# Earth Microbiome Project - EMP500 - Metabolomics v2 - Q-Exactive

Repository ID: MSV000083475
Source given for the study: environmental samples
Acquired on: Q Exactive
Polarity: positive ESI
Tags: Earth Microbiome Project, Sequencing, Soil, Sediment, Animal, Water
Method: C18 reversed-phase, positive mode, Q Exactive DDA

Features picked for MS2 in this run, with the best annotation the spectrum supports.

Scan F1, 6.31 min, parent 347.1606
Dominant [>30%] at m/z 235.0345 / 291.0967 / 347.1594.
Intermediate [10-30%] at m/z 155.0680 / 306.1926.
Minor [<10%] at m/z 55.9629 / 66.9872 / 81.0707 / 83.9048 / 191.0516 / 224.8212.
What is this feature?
Likely formula C14H29O6P ([M+Na]+, ion C14H29NaO6P+). Estimated probability 0.94.
Structure candidates for C14H29O6P [M+Na]+, most likely first: 0.17 CCCCOC(=O)COP(=O)(OCCCC)OCCCC (in silico) | 0.83 other
Fragment ions: 347.1594: C14H29NaO6P+ precursor | 291.0967: C10H21NaO6P+ (C4H8 lost) | 235.0345: C6H13NaO6P+ | 155.0680: C6H12NaO3+ | 81.0707: C6H9+

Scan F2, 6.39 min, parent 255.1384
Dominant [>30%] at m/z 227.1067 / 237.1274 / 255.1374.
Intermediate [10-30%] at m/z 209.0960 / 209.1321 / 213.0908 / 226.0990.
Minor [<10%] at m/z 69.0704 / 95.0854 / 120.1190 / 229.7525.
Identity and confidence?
The ion is C17H19O2+. Estimated probability 0.98.
Structure candidates for C17H18O2 [M+H]+, most likely first: 0.16 CCc1ccc2c(O)c3c(c(O)c2c1)C1CCC3C1 | 0.06 CCc1cccc2c(O)c3c(c(O)c12)C1CCC3C1 | 0.05 2,8,8-trimethyl-6,7-dihydro-5H-phenanthrene-3,4-dione, CC1=Cc2ccc3c(c2C(=O)C1=O)CCCC3(C)C | 0.73 other
Fragment ions: 255.1374: C17H19O2+ precursor | 237.1274: C17H17O+ (H2O lost) | 227.1067: C15H15O2+ (C2H4 lost) | 226.0990: C15H14O2+• | 213.0908: C14H13O2+ (C3H6 lost) | 209.1321: C16H17+ (CH2O2 lost) | 209.0960: C15H13O+ (C2H6O lost) | 95.0854: C7H11+ | 69.0704: C5H9+

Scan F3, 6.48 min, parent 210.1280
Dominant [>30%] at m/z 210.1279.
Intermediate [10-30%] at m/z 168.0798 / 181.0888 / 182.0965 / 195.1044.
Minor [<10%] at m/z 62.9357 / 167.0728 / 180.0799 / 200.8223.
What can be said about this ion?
Likely formula C15H15N ([M+H]+, ion C15H16N+). Likely class: Indoles and derivatives. Estimated probability 0.99.
Fragment ions: 210.1279: C15H16N+ precursor | 195.1044: C14H13N+• | 182.0965: C13H12N+ (C2H4 lost) | 181.0888: C13H11N+•

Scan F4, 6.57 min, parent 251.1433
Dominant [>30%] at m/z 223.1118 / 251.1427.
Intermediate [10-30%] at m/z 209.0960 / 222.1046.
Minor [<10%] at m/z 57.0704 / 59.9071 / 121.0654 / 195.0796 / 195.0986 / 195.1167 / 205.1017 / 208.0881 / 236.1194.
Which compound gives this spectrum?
The ion is C18H19O+. Estimated probability 1.00.
Fragment ions: 251.1427: C18H19O+ precursor | 236.1194: C17H16O+• | 223.1118: C16H15O+ (C2H4 lost) | 222.1046: C16H14O+• | 209.0960: C15H13O+ (C3H6 lost) | 208.0881: C15H12O+• | 205.1017: C16H13+ (C2H6O lost) | 195.1167: C15H15+ (C3H4O lost) | 121.0654: C8H9O+ | 57.0704: C4H9+

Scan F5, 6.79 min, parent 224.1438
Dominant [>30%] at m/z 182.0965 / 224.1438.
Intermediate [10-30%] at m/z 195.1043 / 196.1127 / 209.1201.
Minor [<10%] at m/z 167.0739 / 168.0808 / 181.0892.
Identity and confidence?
Likely formula C16H17N ([M+H]+, ion C16H18N+). Estimated probability 0.90.
Fragment ions: 224.1438: C16H18N+ precursor | 209.1201: C15H15N+• | 196.1127: C14H14N+ (C2H4 lost) | 195.1043: C14H13N+• | 182.0965: C13H12N+ (C3H6 lost) | 168.0808: C12H10N+ (C4H8 lost)

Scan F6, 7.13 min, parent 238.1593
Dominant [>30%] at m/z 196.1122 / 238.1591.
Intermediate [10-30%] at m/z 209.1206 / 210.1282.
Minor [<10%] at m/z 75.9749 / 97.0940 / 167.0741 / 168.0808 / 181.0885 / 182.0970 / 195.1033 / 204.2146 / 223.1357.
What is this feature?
The ion is C17H20N+. Likely class: Indoles and derivatives. Estimated probability 1.00.
Fragment ions: 238.1591: C17H20N+ precursor | 210.1282: C15H16N+ (C2H4 lost) | 209.1206: C15H15N+• | 196.1122: C14H14N+ (C3H6 lost) | 182.0970: C13H12N+ (C4H8 lost) | 168.0808: C12H10N+ (C5H10 lost)
